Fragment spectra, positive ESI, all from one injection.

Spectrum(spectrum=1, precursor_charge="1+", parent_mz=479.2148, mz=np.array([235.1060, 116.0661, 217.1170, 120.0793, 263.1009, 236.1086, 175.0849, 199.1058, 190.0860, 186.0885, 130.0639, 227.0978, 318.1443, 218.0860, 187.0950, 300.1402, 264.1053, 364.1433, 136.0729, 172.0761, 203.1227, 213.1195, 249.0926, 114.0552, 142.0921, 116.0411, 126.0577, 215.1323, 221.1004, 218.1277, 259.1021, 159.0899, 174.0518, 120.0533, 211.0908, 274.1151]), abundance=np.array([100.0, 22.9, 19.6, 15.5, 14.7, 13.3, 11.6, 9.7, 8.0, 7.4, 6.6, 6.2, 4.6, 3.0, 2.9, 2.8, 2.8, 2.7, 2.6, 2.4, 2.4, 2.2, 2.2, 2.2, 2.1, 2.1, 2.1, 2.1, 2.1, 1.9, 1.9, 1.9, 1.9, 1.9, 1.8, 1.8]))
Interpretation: Ion C22H31N4O8+, likely [M+H]+ of C22H30N4O8; structure open. Confidence 0.93. Elutes at 161 s.
Structure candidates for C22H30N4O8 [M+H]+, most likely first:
CC(O)C(NC(=O)C(Cc1ccccc1)NC(=O)C(N)CC(=O)O)C(=O)N1CCCC1C(=O)O (in silico) 0.21
other 0.79
Peak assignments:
263.1009 C13H15N2O4+
235.1060 C12H15N2O3+
227.0978 C5H15N4O6+
217.1170 C9H17N2O4+
199.1058 C9H15N2O3+
190.0860 C11H12NO2+
175.0849 C10H11N2O+
130.0639 C9H8N+
120.0793 C8H10N+

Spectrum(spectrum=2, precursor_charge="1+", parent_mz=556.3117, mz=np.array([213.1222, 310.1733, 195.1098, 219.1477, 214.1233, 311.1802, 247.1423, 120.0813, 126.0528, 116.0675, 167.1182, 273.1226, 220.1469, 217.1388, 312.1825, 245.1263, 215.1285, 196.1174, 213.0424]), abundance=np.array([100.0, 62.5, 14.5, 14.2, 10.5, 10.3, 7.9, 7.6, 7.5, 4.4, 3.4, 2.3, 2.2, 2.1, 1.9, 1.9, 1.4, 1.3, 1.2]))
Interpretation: Ion C29H42N5O6+, likely [M+H]+ of C29H41N5O6; structure open. Confidence 0.98. Elutes at 172 s.
Structure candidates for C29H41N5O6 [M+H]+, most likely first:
CC(C)C(NC(=O)C(N)Cc1ccccc1)C(=O)N1CCCC1C(=O)N1CCCC1C(=O)N1CCCC1C(=O)O (in silico) 0.10
CC(C)C(N)C(=O)NC(Cc1ccccc1)C(=O)N1CCCC1C(=O)N1CCCC1C(=O)N1CCCC1C(=O)O (in silico) 0.04
other 0.86
Peak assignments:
311.1802 C15H25N3O4+•
310.1733 C15H24N3O4+
247.1423 C14H19N2O2+
219.1477 C13H19N2O+
213.1222 C10H17N2O3+

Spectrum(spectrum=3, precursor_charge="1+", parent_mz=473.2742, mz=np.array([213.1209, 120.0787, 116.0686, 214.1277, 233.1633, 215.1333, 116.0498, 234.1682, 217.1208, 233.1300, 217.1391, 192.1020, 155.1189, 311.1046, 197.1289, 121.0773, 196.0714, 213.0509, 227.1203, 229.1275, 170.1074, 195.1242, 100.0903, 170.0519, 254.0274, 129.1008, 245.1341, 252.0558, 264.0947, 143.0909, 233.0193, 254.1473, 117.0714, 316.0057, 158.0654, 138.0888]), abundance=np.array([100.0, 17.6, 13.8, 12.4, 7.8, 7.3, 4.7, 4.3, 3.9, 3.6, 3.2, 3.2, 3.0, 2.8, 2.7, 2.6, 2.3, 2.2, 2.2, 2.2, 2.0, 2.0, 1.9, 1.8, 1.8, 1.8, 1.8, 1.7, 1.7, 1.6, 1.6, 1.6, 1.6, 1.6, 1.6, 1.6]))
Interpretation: Ion formula C25H37N4O5+; adduct and structure open. Confidence 0.98. Elutes at 183 s.
Peak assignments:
234.1682 C11H24NO4+
233.1633 C14H21N2O+
213.1209 C10H17N2O3+

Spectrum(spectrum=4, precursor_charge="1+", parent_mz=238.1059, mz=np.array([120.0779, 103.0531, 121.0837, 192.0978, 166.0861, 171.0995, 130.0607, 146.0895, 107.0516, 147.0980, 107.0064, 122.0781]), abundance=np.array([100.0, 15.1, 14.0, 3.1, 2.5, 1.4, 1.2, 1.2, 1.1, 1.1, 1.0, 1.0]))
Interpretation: Ion formula C12H16NO4+; adduct and structure open. Likely class: Carboxylic acids and derivatives. Confidence 1.00. Elutes at 184 s.
Peak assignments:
103.0531 C8H7+ (C4H9NO4 lost)

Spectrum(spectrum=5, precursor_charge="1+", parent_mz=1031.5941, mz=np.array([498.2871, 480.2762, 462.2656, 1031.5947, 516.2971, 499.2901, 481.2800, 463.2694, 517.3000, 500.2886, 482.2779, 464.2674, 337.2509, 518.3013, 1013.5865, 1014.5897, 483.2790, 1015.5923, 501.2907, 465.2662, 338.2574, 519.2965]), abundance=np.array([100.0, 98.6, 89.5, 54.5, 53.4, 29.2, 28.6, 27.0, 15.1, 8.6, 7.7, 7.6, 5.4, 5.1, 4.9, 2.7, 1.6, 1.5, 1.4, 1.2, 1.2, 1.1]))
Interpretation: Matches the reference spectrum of Taurocholic acid. Formula C26H45NO7S, ion [2M+H]+, structure C1(O)CC2CC(O)CCC2(C)C2CC(O)C3(C)C(C(C)CCC(O)=NCCS(=O)(=O)O)CCC3C12. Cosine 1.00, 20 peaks. Elutes at 256 s.
Peak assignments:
1031.5947 C52H91N2O14S2+ precursor
500.2886 C36H38NO+

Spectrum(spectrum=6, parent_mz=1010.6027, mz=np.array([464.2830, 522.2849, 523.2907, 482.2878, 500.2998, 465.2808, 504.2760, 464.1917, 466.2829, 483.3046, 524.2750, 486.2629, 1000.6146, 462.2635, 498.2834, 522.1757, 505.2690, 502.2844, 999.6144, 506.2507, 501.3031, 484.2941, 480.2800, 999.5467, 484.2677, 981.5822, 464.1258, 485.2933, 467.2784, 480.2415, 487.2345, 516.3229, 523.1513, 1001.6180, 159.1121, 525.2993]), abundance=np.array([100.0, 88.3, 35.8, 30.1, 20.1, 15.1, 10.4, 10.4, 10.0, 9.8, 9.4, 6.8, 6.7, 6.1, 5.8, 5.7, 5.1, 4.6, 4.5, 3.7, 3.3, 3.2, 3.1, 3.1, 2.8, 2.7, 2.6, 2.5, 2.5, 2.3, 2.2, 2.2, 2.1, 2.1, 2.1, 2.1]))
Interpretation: Not annotated. Elutes at 283 s.

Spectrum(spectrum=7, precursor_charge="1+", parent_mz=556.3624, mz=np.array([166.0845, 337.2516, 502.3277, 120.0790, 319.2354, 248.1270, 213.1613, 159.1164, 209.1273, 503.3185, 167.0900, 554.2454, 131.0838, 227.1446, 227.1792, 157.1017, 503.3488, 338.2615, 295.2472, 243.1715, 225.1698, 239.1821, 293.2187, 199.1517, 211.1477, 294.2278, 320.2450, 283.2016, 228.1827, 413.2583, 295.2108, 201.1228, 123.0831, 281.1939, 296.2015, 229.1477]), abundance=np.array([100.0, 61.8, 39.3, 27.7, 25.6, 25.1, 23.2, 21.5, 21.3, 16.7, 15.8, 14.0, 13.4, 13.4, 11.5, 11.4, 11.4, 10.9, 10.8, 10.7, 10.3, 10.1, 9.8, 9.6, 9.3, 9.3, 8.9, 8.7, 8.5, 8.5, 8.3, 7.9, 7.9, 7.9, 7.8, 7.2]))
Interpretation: Ion formula C33H50NO6+; adduct and structure open. Confidence 0.99. Elutes at 317 s.
Peak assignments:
503.3185 C29H45NO6+•
502.3277 C33H44NO3+ (3 H2O lost)
337.2516 C24H33O+
295.2108 C14H31O6+
283.2016 C20H27O+
281.1939 C13H29O6+
248.1270 C14H18NO3+
243.1715 C17H23O+
213.1613 C16H21+
211.1477 C16H19+
166.0845 C9H12NO2+
159.1164 C12H15+
131.0838 C10H11+
120.0790 C8H10N+

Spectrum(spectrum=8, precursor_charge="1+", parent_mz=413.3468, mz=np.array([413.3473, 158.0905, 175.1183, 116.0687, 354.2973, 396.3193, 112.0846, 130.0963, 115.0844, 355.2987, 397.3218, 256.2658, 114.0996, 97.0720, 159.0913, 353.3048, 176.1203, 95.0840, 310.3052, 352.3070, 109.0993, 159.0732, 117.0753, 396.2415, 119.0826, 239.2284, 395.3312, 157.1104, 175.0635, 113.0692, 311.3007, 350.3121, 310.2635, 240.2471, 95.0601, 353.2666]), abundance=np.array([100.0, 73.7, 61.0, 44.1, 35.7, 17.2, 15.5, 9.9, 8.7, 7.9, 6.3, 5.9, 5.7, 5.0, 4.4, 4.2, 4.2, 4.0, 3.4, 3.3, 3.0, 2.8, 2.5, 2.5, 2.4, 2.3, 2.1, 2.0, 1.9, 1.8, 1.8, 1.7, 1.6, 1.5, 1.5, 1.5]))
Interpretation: C22H44N4O3, seen as [M+H]+. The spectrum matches C16:0 N-Acyl Arginine, CCCCCCCCCCCCCCCC(=O)NC(CCCN=C(N)N)C(=O)O (MSI level 2). Chain isomers are possible. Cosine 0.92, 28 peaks. Elutes at 333 s.
Peak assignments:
413.3473 C22H45N4O3+ precursor
396.3193 C22H42N3O3+ (NH3 lost)
354.2973 C21H40NO3+ (CH5N3 lost)
350.3121 C21H40N3O+ (CH5NO2 lost)
175.1183 C6H15N4O2+
158.0905 C6H12N3O2+
130.0963 C5H12N3O+
113.0692 C5H9N2O+
109.0993 C8H13+
95.0840 C7H11+
95.0601 C5H7N2+

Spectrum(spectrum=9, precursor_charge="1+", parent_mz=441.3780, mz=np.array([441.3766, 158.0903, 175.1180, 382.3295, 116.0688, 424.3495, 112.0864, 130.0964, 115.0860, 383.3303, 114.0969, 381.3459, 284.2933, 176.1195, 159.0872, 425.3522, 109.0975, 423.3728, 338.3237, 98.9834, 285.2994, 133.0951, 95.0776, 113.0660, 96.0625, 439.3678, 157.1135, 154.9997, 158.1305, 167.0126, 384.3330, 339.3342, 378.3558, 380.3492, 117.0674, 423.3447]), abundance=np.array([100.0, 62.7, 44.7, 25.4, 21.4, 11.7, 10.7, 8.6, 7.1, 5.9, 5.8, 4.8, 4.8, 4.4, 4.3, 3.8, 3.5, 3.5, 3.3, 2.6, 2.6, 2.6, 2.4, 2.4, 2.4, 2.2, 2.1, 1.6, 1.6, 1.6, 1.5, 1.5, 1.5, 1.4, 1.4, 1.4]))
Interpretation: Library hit: CCCCCCCCCCCCCCCCCC(=O)NC(CCCN=C(N)N)C(=O)O; C24H48N4O3; [M+H]+. Chain, branch and double-bond positions are not determined. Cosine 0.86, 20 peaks. Elutes at 358 s.
Peak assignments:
441.3766 C24H49N4O3+ precursor
424.3495 C24H46N3O3+ (NH3 lost)
382.3295 C23H44NO3+ (CH5N3 lost)
381.3459 C23H45N2O2+ (CH4N2O lost)
284.2933 C18H38NO+ (C6H11N3O2 lost)
175.1180 C6H15N4O2+
158.0903 C6H12N3O2+
133.0951 C5H13N2O2+
130.0964 C5H12N3O+
116.0688 C5H10NO2+
115.0860 C5H11N2O+
112.0864 C5H10N3+

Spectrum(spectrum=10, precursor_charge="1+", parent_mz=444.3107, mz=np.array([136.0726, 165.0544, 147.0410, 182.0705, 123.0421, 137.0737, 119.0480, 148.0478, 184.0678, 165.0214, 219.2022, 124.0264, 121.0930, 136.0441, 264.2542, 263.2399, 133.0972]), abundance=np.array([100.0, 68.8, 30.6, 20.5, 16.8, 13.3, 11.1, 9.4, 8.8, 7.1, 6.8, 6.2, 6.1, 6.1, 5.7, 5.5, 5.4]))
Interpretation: Ion formula C27H42NO4+; adduct and structure open. Confidence 0.96. Elutes at 399 s.
Peak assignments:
182.0705 C13H10O+•
165.0544 C9H9O3+
123.0421 C7H7O2+
119.0480 C8H7O+

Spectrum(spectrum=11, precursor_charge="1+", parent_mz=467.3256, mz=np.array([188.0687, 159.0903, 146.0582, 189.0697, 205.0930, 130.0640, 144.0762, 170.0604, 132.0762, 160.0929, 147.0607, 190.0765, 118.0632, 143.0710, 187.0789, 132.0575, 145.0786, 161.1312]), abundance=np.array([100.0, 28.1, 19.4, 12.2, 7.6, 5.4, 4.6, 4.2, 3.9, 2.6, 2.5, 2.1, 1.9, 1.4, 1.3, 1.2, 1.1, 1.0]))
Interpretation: C29H42N2O3, seen as [M+H]+: FA 18:2 amide of tryptophan. The chain is known only by its carbons and double bonds. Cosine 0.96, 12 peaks. Elutes at 424 s.
Peak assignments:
188.0687 C11H10NO2+
159.0903 C10H11N2+
146.0582 C9H8NO+
130.0640 C9H8N+
118.0632 C8H8N+

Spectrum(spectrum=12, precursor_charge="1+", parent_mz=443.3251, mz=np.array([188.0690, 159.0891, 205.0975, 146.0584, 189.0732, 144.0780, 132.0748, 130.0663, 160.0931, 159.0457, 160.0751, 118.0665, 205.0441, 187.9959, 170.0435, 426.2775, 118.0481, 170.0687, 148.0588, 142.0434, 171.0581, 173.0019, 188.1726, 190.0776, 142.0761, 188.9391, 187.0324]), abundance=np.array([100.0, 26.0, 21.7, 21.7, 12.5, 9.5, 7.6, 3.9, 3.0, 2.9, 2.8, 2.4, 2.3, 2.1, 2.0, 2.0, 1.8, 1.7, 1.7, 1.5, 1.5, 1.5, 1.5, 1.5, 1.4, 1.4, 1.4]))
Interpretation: [M+H]+, C27H42N2O3, CCCCCCCCCCCCCCCC(=O)NC(Cc1c[nH]c2ccccc12)C(=O)O, C16:0 N-Acyl Tryptophan [level 2] The spectrum does not place double bonds or branches. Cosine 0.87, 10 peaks. Elutes at 436 s.
Peak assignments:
188.0690 C11H10NO2+
146.0584 C9H8NO+

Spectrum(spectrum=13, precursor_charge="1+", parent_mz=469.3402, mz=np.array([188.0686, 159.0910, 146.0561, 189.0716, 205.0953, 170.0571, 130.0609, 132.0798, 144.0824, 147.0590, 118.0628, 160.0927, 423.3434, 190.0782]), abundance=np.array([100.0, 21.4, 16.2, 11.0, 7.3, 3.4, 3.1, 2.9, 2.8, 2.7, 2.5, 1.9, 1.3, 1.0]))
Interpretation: Ion formula C29H45N2O3+; adduct and structure open. Confidence 1.00. Elutes at 442 s.
Peak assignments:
205.0953 C11H13N2O2+
188.0686 C11H10NO2+
159.0910 C10H11N2+

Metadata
Source given for the study: animalia
MS platform: maXis
Preparation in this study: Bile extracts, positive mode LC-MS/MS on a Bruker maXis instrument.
Method: positive mode LC-MS/MS, maXis
Material: bile
Title: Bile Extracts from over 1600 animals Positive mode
